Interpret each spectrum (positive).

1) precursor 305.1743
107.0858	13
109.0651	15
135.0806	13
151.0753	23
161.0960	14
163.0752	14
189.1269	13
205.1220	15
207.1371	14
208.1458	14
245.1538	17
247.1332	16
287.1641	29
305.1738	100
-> Composition C18H25O4+; not identified further. Elutes at 8.1 min.
Peak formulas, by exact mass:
107.0858: C8H11+
109.0651: C7H9O+
135.0806: C9H11O+
151.0753: C9H11O2+
161.0960: C11H13O+
163.0752: C10H11O2+
189.1269: C13H17O+
205.1220: C13H17O2+
208.1458: C13H20O2+•
245.1538: C16H21O2+ (loss of C2H4O2)
247.1332: C15H19O3+ (loss of C3H6O)
287.1641: C18H23O3+ (loss of H2O)
305.1738: C18H25O4+ precursor

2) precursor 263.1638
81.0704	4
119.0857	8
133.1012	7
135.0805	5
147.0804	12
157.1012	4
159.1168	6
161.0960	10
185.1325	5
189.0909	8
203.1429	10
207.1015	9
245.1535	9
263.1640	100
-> Composition C16H23O3+; not identified further. Elutes at 8.1 min.
Peak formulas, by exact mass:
81.0704: C6H9+
119.0857: C9H11+
133.1012: C10H13+
135.0805: C9H11O+
147.0804: C10H11O+
157.1012: C12H13+
159.1168: C12H15+
161.0960: C11H13O+
185.1325: C14H17+ (loss of C2H6O3)
189.0909: C12H13O2+ (loss of C4H10O)
203.1429: C14H19O+ (loss of C2H4O2)
207.1015: C12H15O3+ (loss of C4H8)
245.1535: C16H21O2+ (loss of H2O)
263.1640: C16H23O3+ precursor

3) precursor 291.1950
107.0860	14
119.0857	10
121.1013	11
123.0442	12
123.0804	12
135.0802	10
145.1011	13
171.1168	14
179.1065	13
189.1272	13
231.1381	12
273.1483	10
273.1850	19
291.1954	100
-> Composition C18H27O3+; not identified further. Elutes at 8.1 min.
Peak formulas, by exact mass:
107.0860: C8H11+
119.0857: C9H11+
121.1013: C9H13+
123.0442: C7H7O2+
123.0804: C8H11O+
135.0802: C9H11O+
145.1011: C11H13+
171.1168: C13H15+
179.1065: C11H15O2+
189.1272: C13H17O+
231.1381: C15H19O2+ (loss of C3H8O)
273.1850: C18H25O2+ (loss of H2O)
291.1954: C18H27O3+ precursor

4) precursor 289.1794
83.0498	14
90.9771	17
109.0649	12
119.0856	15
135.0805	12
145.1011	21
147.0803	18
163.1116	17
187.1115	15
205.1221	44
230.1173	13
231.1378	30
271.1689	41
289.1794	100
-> Composition C18H25O3+; not identified further. Elutes at 8.1 min.
Peak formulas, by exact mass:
83.0498: C5H7O+
109.0649: C7H9O+
119.0856: C9H11+
135.0805: C9H11O+
145.1011: C11H13+
147.0803: C10H11O+
163.1116: C11H15O+
187.1115: C13H15O+
205.1221: C13H17O2+ (loss of C5H8O)
231.1378: C15H19O2+ (loss of C3H6O)
271.1689: C18H23O2+ (loss of H2O)
289.1794: C18H25O3+ precursor

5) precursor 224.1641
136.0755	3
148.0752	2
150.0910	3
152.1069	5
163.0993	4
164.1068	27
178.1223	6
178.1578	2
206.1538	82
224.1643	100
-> Likely formula C13H21NO2 ([M+H]+, ion C13H22NO2+). Elutes at 8.2 min.
Peak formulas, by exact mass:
136.0755: C8H10NO+ (loss of C5H12O)
150.0910: C9H12NO+ (loss of C4H10O)
152.1069: C9H14NO+ (loss of C4H8O)
164.1068: C10H14NO+ (loss of C3H8O)
178.1223: C11H16NO+ (loss of C2H6O)
206.1538: C13H20NO+ (loss of H2O)
224.1643: C13H22NO2+ precursor

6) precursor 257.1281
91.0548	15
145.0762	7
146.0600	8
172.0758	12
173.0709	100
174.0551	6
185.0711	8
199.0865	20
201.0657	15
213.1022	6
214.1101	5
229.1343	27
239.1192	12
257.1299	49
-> Composition C15H17N2O2+; not identified further. Elutes at 8.2 min.
Peak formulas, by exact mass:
91.0548: C7H7+
145.0762: C9H9N2+
146.0600: C9H8NO+
172.0758: C11H10NO+ (loss of C4H7NO)
173.0709: C10H9N2O+ (loss of C5H8O)
174.0551: C10H8NO2+ (loss of C5H9N)
185.0711: C11H9N2O+ (loss of C4H8O)
199.0865: C12H11N2O+ (loss of C3H6O)
201.0657: C11H9N2O2+ (loss of C4H8)
213.1022: C13H13N2O+ (loss of C2H4O)
229.1343: C14H17N2O+ (loss of CO)
239.1192: C15H15N2O+ (loss of H2O)
257.1299: C15H17N2O2+ precursor

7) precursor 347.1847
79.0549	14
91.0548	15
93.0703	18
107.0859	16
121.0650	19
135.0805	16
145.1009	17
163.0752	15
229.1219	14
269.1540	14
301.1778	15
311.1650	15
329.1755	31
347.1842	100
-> Composition C20H27O5+; not identified further. Elutes at 8.2 min.
Peak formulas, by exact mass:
79.0549: C6H7+
91.0548: C7H7+
93.0703: C7H9+
107.0859: C8H11+
121.0650: C8H9O+
135.0805: C9H11O+
145.1009: C11H13+
163.0752: C10H11O2+
229.1219: C15H17O2+
269.1540: C18H21O2+ (loss of C2H6O3)
311.1650: C20H23O3+ (loss of 2 H2O)
329.1755: C20H25O4+ (loss of H2O)
347.1842: C20H27O5+ precursor

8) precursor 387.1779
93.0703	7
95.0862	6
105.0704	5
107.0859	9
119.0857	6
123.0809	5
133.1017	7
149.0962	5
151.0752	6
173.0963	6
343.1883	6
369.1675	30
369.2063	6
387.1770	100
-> Likely formula C20H28O6 ([M+Na]+, ion C20H28NaO6+). Elutes at 8.2 min.
Peak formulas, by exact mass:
93.0703: C7H9+
95.0862: C7H11+
105.0704: C8H9+
107.0859: C8H11+
119.0857: C9H11+
123.0809: C8H11O+
133.1017: C10H13+
149.0962: C10H13O+
151.0752: C9H11O2+
173.0963: C12H13O+
343.1883: C19H28NaO4+ (loss of CO2)
369.1675: C20H26NaO5+ (loss of H2O)
387.1770: C20H28NaO6+ precursor

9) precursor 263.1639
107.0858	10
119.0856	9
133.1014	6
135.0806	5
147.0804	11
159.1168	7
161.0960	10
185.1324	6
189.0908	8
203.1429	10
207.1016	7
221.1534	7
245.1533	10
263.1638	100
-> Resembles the [M+H]+ spectrum of Rupestonic acid (C=C(C(=O)O)C1CCC(C)C2CC(=O)C(C)=C2C1, m/z 249.1485); the precursor differs by +CH2. Likely C16H22O3, observed as [M+H]+. Treat the relationship as a lead only. Elutes at 8.2 min.
Peak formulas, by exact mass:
107.0858: C8H11+
119.0856: C9H11+
133.1014: C10H13+
135.0806: C9H11O+
147.0804: C10H11O+
159.1168: C12H15+
161.0960: C11H13O+
185.1324: C14H17+ (loss of C2H6O3)
189.0908: C12H13O2+ (loss of C4H10O)
203.1429: C14H19O+ (loss of C2H4O2)
245.1533: C16H21O2+ (loss of H2O)
263.1638: C16H23O3+ precursor

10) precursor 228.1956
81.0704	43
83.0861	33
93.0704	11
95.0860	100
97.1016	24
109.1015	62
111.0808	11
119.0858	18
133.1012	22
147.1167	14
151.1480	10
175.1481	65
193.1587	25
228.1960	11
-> Composition C13H26NO2+; not identified further. Elutes at 8.2 min.
Peak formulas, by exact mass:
81.0704: C6H9+
83.0861: C6H11+
93.0704: C7H9+
95.0860: C7H11+
97.1016: C7H13+
109.1015: C8H13+
111.0808: C7H11O+
119.0858: C9H11+
133.1012: C10H13+ (loss of C3H13NO2)
147.1167: C11H15+ (loss of C2H11NO2)
151.1480: C11H19+ (loss of C2H7NO2)
175.1481: C13H19+ (loss of 2 H2O + NH3)
193.1587: C13H21O+ (loss of H2O + NH3)
228.1960: C13H26NO2+ precursor

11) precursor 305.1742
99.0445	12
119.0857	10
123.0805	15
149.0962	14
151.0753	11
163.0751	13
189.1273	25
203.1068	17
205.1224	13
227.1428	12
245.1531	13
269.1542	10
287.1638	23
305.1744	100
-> Composition C18H25O4+; not identified further. Elutes at 8.2 min.
Peak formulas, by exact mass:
99.0445: C5H7O2+
119.0857: C9H11+
123.0805: C8H11O+
149.0962: C10H13O+
151.0753: C9H11O2+
163.0751: C10H11O2+
189.1273: C13H17O+
203.1068: C13H15O2+
205.1224: C13H17O2+
227.1428: C16H19O+ (loss of C2H6O3)
245.1531: C16H21O2+ (loss of C2H4O2)
269.1542: C18H21O2+ (loss of 2 H2O)
287.1638: C18H23O3+ (loss of H2O)
305.1744: C18H25O4+ precursor

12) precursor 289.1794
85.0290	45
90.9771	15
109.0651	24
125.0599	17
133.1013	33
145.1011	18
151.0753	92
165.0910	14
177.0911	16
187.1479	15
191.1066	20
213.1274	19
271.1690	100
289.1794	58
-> Composition C18H25O3+; not identified further. Elutes at 8.2 min.
Peak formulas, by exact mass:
85.0290: C4H5O2+
109.0651: C7H9O+
125.0599: C7H9O2+
133.1013: C10H13+
145.1011: C11H13+
151.0753: C9H11O2+
165.0910: C10H13O2+
177.0911: C11H13O2+
187.1479: C14H19+
191.1066: C12H15O2+ (loss of C6H10O)
213.1274: C15H17O+ (loss of C3H8O2)
271.1690: C18H23O2+ (loss of H2O)
289.1794: C18H25O3+ precursor

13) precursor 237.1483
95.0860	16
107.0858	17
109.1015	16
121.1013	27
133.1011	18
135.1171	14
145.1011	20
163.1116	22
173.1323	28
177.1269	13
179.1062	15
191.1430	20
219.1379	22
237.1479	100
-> Composition C14H21O3+; not identified further. Elutes at 8.3 min.
Peak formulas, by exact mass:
95.0860: C7H11+
107.0858: C8H11+
109.1015: C8H13+
121.1013: C9H13+
133.1011: C10H13+
135.1171: C10H15+
145.1011: C11H13+ (loss of C3H8O3)
163.1116: C11H15O+ (loss of C3H6O2)
173.1323: C13H17+ (loss of CH2O2 + H2O)
177.1269: C12H17O+ (loss of C2H4O2)
179.1062: C11H15O2+ (loss of C3H6O)
191.1430: C13H19O+ (loss of CH2O2)
219.1379: C14H19O2+ (loss of H2O)
237.1479: C14H21O3+ precursor

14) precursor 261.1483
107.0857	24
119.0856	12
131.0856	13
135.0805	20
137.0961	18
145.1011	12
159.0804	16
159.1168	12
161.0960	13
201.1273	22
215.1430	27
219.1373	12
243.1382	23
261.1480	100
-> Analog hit: Dihydroartemisinin | CC1CCC2C(C)C(O)OC3OC4(C)CCC1C32OO4 | [M+H-2H2O]+ | delta +12.0000 | +C. Ion formula C16H21O3+. Treat the relationship as a lead only. Elutes at 8.3 min.
Peak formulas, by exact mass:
107.0857: C8H11+
119.0856: C9H11+
131.0856: C10H11+
135.0805: C9H11O+
145.1011: C11H13+
159.0804: C11H11O+
159.1168: C12H15+
161.0960: C11H13O+
201.1273: C14H17O+ (loss of C2H4O2)
215.1430: C15H19O+ (loss of CH2O2)
243.1382: C16H19O2+ (loss of H2O)
261.1480: C16H21O3+ precursor

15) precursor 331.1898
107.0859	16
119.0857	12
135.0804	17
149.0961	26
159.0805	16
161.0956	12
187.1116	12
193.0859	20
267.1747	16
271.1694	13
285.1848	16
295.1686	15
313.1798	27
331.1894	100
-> Composition C20H27O4+; not identified further. Elutes at 8.3 min.
Peak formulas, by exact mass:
107.0859: C8H11+
119.0857: C9H11+
135.0804: C9H11O+
149.0961: C10H13O+
159.0805: C11H11O+
161.0956: C11H13O+
187.1116: C13H15O+
193.0859: C11H13O3+
267.1747: C19H23O+ (loss of CH2O2 + H2O)
271.1694: C18H23O2+ (loss of C2H4O2)
285.1848: C19H25O2+ (loss of CH2O2)
313.1798: C20H25O3+ (loss of H2O)
331.1894: C20H27O4+ precursor

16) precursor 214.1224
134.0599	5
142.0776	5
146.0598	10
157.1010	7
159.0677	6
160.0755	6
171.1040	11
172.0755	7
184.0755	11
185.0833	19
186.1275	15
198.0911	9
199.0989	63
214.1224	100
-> Composition C14H16NO+; not identified further. Elutes at 8.3 min.
Peak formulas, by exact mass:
134.0599: C8H8NO+ (loss of C6H8)
146.0598: C9H8NO+ (loss of C5H8)
157.1010: C12H13+ (loss of C2H3NO)
160.0755: C10H10NO+ (loss of C4H6)
171.1040: C12H13N+•
172.0755: C11H10NO+ (loss of C3H6)
184.0755: C12H10NO+ (loss of C2H6)
185.0833: C12H11NO+•
186.1275: C13H16N+ (loss of CO)
198.0911: C13H12NO+ (loss of CH4)
199.0989: C13H13NO+•
214.1224: C14H16NO+ precursor

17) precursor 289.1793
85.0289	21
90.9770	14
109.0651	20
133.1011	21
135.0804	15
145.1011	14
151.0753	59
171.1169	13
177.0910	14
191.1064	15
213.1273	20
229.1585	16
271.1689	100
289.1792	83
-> Composition C18H25O3+; not identified further. Elutes at 8.3 min.
Peak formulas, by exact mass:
85.0289: C4H5O2+
109.0651: C7H9O+
133.1011: C10H13+
135.0804: C9H11O+
145.1011: C11H13+
151.0753: C9H11O2+
171.1169: C13H15+
177.0910: C11H13O2+
191.1064: C12H15O2+ (loss of C6H10O)
213.1273: C15H17O+ (loss of C3H8O2)
229.1585: C16H21O+ (loss of C2H4O2)
271.1689: C18H23O2+ (loss of H2O)
289.1792: C18H25O3+ precursor

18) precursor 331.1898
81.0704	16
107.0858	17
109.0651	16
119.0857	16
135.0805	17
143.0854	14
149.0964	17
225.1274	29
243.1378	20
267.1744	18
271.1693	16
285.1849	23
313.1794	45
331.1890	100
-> Composition C20H27O4+; not identified further. Elutes at 8.4 min.
Peak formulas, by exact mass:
81.0704: C6H9+
107.0858: C8H11+
109.0651: C7H9O+
119.0857: C9H11+
135.0805: C9H11O+
143.0854: C11H11+
149.0964: C10H13O+
225.1274: C16H17O+
243.1378: C16H19O2+ (loss of C4H8O2)
267.1744: C19H23O+ (loss of CH2O2 + H2O)
271.1693: C18H23O2+ (loss of C2H4O2)
285.1849: C19H25O2+ (loss of CH2O2)
313.1794: C20H25O3+ (loss of H2O)
331.1890: C20H27O4+ precursor

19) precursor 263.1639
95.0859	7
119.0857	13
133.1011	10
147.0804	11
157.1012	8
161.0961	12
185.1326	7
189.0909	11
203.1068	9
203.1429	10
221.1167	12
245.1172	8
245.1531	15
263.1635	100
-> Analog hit: artemisinin | CC1CCC2C(C)C(=O)OC3OC4(C)CCC1C32OO4 | [M+H-H2O]+ | delta -1.9793 | +CH2 -O. Ion formula C16H23O3+. The formula is firmer than the structure. Elutes at 8.4 min.
Peak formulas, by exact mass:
95.0859: C7H11+
119.0857: C9H11+
133.1011: C10H13+
147.0804: C10H11O+
157.1012: C12H13+
161.0961: C11H13O+
185.1326: C14H17+ (loss of C2H6O3)
189.0909: C12H13O2+ (loss of C4H10O)
203.1429: C14H19O+ (loss of C2H4O2)
245.1531: C16H21O2+ (loss of H2O)
263.1635: C16H23O3+ precursor

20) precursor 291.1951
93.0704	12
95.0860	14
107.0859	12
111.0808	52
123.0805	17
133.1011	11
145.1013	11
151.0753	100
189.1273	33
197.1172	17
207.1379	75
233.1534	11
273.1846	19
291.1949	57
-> Composition C18H27O3+; not identified further. Elutes at 8.4 min.
Peak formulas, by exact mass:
93.0704: C7H9+
95.0860: C7H11+
107.0859: C8H11+
111.0808: C7H11O+
123.0805: C8H11O+
133.1011: C10H13+
145.1013: C11H13+
151.0753: C9H11O2+
189.1273: C13H17O+
197.1172: C11H17O3+ (loss of C7H10)
207.1379: C13H19O2+ (loss of C5H8O)
233.1534: C15H21O2+ (loss of C3H6O)
273.1846: C18H25O2+ (loss of H2O)
291.1949: C18H27O3+ precursor

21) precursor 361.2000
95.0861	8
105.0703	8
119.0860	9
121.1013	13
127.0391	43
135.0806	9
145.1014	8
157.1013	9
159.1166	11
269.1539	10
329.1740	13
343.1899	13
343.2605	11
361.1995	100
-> Composition C21H29O5+; not identified further. Elutes at 8.5 min.
Peak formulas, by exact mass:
95.0861: C7H11+
105.0703: C8H9+
119.0860: C9H11+
121.1013: C9H13+
127.0391: C6H7O3+
135.0806: C9H11O+
145.1014: C11H13+
157.1013: C12H13+
159.1166: C12H15+
269.1539: C18H21O2+ (loss of C3H8O3)
343.1899: C21H27O4+ (loss of H2O)
361.1995: C21H29O5+ precursor

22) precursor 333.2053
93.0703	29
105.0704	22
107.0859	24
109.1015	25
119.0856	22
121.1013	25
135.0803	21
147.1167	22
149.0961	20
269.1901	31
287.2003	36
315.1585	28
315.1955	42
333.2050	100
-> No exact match. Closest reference: 12,15-dihydroxy-7-methyl-8-oxabicyclo[11.3.0]hexadeca-2,10-dien-9-one, CC1CCCC=CC2CC(O)CC2C(O)C=CC(=O)O1 ([M+H-H2O]+ 263.1642), shifted by +70.0419 (+C4H6O). Ion formula C20H29O4+. The scaffold is a hypothesis. Elutes at 8.5 min.
Peak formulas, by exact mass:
93.0703: C7H9+
105.0704: C8H9+
107.0859: C8H11+
109.1015: C8H13+
119.0856: C9H11+
121.1013: C9H13+
135.0803: C9H11O+
147.1167: C11H15+
149.0961: C10H13O+
269.1901: C19H25O+ (loss of CH2O2 + H2O)
287.2003: C19H27O2+ (loss of CH2O2)
315.1955: C20H27O3+ (loss of H2O)
333.2050: C20H29O4+ precursor

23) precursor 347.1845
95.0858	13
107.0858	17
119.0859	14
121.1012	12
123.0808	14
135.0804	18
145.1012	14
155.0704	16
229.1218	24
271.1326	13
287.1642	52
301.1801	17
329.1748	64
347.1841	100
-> Composition C20H27O5+; not identified further. Elutes at 8.5 min.
Peak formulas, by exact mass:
95.0858: C7H11+
107.0858: C8H11+
119.0859: C9H11+
121.1012: C9H13+
123.0808: C8H11O+
135.0804: C9H11O+
145.1012: C11H13+
155.0704: C8H11O3+
229.1218: C15H17O2+
271.1326: C17H19O3+ (loss of C3H8O2)
287.1642: C18H23O3+ (loss of C2H4O2)
301.1801: C19H25O3+ (loss of CH2O2)
329.1748: C20H25O4+ (loss of H2O)
347.1841: C20H27O5+ precursor

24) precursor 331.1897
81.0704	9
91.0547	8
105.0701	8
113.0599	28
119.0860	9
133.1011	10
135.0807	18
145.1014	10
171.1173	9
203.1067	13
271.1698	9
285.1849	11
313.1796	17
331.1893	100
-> Composition C20H27O4+; not identified further. Elutes at 8.5 min.
Peak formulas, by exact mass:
81.0704: C6H9+
91.0547: C7H7+
105.0701: C8H9+
113.0599: C6H9O2+
119.0860: C9H11+
133.1011: C10H13+
135.0807: C9H11O+
145.1014: C11H13+
171.1173: C13H15+
203.1067: C13H15O2+
271.1698: C18H23O2+ (loss of C2H4O2)
285.1849: C19H25O2+ (loss of CH2O2)
313.1796: C20H25O3+ (loss of H2O)
331.1893: C20H27O4+ precursor

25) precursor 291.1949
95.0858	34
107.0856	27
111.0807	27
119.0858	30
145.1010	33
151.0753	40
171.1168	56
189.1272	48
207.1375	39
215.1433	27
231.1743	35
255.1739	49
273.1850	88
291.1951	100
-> Composition C18H27O3+; not identified further. Elutes at 8.5 min.
Peak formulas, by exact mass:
95.0858: C7H11+
107.0856: C8H11+
111.0807: C7H11O+
119.0858: C9H11+
145.1010: C11H13+
151.0753: C9H11O2+
171.1168: C13H15+
189.1272: C13H17O+
207.1375: C13H19O2+ (loss of C5H8O)
215.1433: C15H19O+ (loss of C3H8O2)
231.1743: C16H23O+ (loss of C2H4O2)
255.1739: C18H23O+ (loss of 2 H2O)
273.1850: C18H25O2+ (loss of H2O)
291.1951: C18H27O3+ precursor

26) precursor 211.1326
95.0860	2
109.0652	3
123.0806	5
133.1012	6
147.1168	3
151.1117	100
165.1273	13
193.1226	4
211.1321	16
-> Likely formula C12H18O3 ([M+H]+, ion C12H19O3+). Elutes at 8.6 min.
Candidates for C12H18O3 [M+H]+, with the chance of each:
Jasmonic acid, CCC=CCC1C(=O)CCC1CC(=O)O (0.18)
CCCc1oc(CCC(=O)O)c(C)c1C (in silico) (0.09)
none of these (0.73)
Peak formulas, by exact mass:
123.0806: C8H11O+ (loss of C4H8O2)
133.1012: C10H13+ (loss of C2H6O3)
151.1117: C10H15O+ (loss of C2H4O2)
165.1273: C11H17O+ (loss of CH2O2)
193.1226: C12H17O2+ (loss of H2O)
211.1321: C12H19O3+ precursor

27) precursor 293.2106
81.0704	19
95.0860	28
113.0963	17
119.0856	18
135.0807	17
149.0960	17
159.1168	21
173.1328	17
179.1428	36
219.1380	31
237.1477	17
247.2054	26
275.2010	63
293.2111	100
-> Composition C18H29O3+; not identified further. Elutes at 8.6 min.
Peak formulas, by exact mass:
81.0704: C6H9+
95.0860: C7H11+
113.0963: C7H13O+
119.0856: C9H11+
135.0807: C9H11O+
149.0960: C10H13O+
159.1168: C12H15+
173.1328: C13H17+
179.1428: C12H19O+
219.1380: C14H19O2+ (loss of C4H10O)
247.2054: C17H27O+ (loss of CH2O2)
275.2010: C18H27O2+ (loss of H2O)
293.2111: C18H29O3+ precursor

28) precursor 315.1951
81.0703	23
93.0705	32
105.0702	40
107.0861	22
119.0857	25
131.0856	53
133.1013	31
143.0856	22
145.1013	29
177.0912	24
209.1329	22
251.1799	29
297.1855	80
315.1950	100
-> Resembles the [M+H-H2O]+ spectrum of Gitoxigenin (CC12CCC(O)CC1CCC1C2CCC2(C)C(C3=CC(=O)OC3)C(O)CC12O, m/z 373.2373); the precursor differs by -C3H6O. That gives C20H27O3+. Treat the relationship as a lead only. Elutes at 8.7 min.
Peak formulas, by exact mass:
81.0703: C6H9+
93.0705: C7H9+
105.0702: C8H9+
107.0861: C8H11+
119.0857: C9H11+
131.0856: C10H11+
133.1013: C10H13+
143.0856: C11H11+
145.1013: C11H13+
177.0912: C11H13O2+
209.1329: C16H17+
251.1799: C19H23+ (loss of CH2O2 + H2O)
297.1855: C20H25O2+ (loss of H2O)
315.1950: C20H27O3+ precursor

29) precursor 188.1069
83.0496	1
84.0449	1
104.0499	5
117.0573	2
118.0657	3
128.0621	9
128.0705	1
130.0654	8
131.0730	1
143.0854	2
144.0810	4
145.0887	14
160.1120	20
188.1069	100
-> Composition C12H14NO+; not identified further. Elutes at 8.7 min.
Peak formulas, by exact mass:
83.0496: C5H7O+
84.0449: C4H6NO+
104.0499: C7H6N+ (loss of C5H8O)
118.0657: C8H8N+ (loss of C4H6O)
128.0621: C10H8+•
130.0654: C9H8N+ (loss of C3H6O)
143.0854: C11H11+ (loss of CH3NO)
144.0810: C10H10N+ (loss of C2H4O)
145.0887: C10H11N+•
160.1120: C11H14N+ (loss of CO)
188.1069: C12H14NO+ precursor

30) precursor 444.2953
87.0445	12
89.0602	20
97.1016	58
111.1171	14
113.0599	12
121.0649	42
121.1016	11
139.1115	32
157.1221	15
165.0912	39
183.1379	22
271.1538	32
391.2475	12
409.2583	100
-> Likely formula C23H38O7 ([M+NH4]+, ion C23H42NO7+). Elutes at 8.7 min.
Peak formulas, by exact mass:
87.0445: C4H7O2+
89.0602: C4H9O2+
97.1016: C7H13+
111.1171: C8H15+
113.0599: C6H9O2+
121.0649: C8H9O+
121.1016: C9H13+
139.1115: C9H15O+
157.1221: C9H17O2+
165.0912: C10H13O2+
183.1379: C11H19O2+
271.1538: C14H23O5+
391.2475: C23H35O5+ (loss of 2 H2O + NH3)
409.2583: C23H37O6+ (loss of H2O + NH3)

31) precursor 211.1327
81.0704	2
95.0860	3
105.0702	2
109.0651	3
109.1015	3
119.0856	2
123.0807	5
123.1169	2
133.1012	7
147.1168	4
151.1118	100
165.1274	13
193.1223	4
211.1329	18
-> Likely formula C12H18O3 ([M+H]+, ion C12H19O3+). Elutes at 8.7 min.
Candidates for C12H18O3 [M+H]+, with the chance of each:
Jasmonic acid, CCC=CCC1C(=O)CCC1CC(=O)O (0.18)
CCCc1oc(CCC(=O)O)c(C)c1C (in silico) (0.09)
none of these (0.73)
Peak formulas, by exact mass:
123.0807: C8H11O+ (loss of C4H8O2)
133.1012: C10H13+ (loss of C2H6O3)
147.1168: C11H15+ (loss of CH2O2 + H2O)
151.1118: C10H15O+ (loss of C2H4O2)
165.1274: C11H17O+ (loss of CH2O2)
193.1223: C12H17O2+ (loss of H2O)
211.1329: C12H19O3+ precursor

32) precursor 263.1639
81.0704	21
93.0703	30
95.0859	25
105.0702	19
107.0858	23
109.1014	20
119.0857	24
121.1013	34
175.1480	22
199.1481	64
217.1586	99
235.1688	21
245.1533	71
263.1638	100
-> Composition C16H23O3+; not identified further. Elutes at 8.7 min.
Peak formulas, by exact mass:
81.0704: C6H9+
93.0703: C7H9+
95.0859: C7H11+
105.0702: C8H9+
107.0858: C8H11+
109.1014: C8H13+
119.0857: C9H11+
121.1013: C9H13+
175.1480: C13H19+ (loss of C3H4O3)
199.1481: C15H19+ (loss of CH2O2 + H2O)
217.1586: C15H21O+ (loss of CH2O2)
235.1688: C15H23O2+ (loss of CO)
245.1533: C16H21O2+ (loss of H2O)
263.1638: C16H23O3+ precursor

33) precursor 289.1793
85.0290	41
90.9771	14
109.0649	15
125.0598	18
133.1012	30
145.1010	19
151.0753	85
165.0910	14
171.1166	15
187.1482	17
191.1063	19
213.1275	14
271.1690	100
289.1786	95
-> Composition C18H25O3+; not identified further. Elutes at 8.7 min.
Peak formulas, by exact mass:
85.0290: C4H5O2+
109.0649: C7H9O+
125.0598: C7H9O2+
133.1012: C10H13+
145.1010: C11H13+
151.0753: C9H11O2+
165.0910: C10H13O2+
171.1166: C13H15+
187.1482: C14H19+
191.1063: C12H15O2+ (loss of C6H10O)
213.1275: C15H17O+ (loss of C3H8O2)
271.1690: C18H23O2+ (loss of H2O)
289.1786: C18H25O3+ precursor

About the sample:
Source given for the study: environmental samples
MS platform: Q Exactive
Preparation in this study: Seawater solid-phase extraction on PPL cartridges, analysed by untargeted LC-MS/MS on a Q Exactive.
Extract: PPL solid-phase extraction
Material: coastal sea water DOM
Dataset: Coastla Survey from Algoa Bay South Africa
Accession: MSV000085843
